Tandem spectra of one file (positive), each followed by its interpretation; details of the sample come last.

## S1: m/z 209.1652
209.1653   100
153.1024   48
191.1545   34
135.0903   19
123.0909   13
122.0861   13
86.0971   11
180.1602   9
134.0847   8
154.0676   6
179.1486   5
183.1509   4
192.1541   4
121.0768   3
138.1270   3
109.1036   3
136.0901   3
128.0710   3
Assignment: Likely formula C12H20N2O ([M+H]+, ion C12H21N2O+). Observed at 185 s.
Annotated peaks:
86.0971 C5H12N+
121.0768 C7H9N2+
123.0909 C7H11N2+
134.0847 C8H10N2+•
135.0903 C8H11N2+
138.1270 C9H16N+
153.1024 C8H13N2O+
191.1545 C12H19N2+
209.1653 precursor
Structure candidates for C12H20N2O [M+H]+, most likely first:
[4-[butyl(methyl)amino]-6-methyl-3-pyridinyl]methanol, CCCCN(C)c1cc(C)ncc1CO: 0.10
Cc1cc(N(C)CC(C)C)c(CO)cn1: 0.09
not listed: 0.81

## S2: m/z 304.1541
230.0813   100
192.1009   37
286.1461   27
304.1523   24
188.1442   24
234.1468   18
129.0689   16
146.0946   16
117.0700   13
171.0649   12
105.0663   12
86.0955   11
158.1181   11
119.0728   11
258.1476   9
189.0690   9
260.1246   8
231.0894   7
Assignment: Likely formula C17H21NO4 ([M+H]+, ion C17H22NO4+). Observed at 184 s.
Annotated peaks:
86.0955 C5H12N+
117.0700 C9H9+
119.0728 C8H9N+•
129.0689 C10H9+
158.1181 C8H16NO2+
171.0649 C8H11O4+
188.1442 C13H18N+
189.0690 C15H9+
192.1009 C11H14NO2+
230.0813 C13H12NO3+
234.1468 C14H20NO2+
258.1476 C16H20NO2+
304.1523 precursor

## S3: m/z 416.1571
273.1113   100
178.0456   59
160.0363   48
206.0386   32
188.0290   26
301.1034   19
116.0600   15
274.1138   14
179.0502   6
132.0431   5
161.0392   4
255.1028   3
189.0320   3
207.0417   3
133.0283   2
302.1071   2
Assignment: Not annotated. Observed at 174 s.

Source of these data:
Species named by the depositors: Homo sapiens
MS platform: maXis
Study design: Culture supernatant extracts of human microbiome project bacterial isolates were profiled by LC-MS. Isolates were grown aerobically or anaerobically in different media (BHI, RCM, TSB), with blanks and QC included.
Extract: SPE, 100% methanol elution
Material: culture supernatant
Medium: tryptic soy broth
Setting: anaerobic
Method: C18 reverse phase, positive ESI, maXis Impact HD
Strain: Bacteroides fragilis CL07T12C05
Study: HMP cultures full set
Keywords: bacteria, cultures, gut
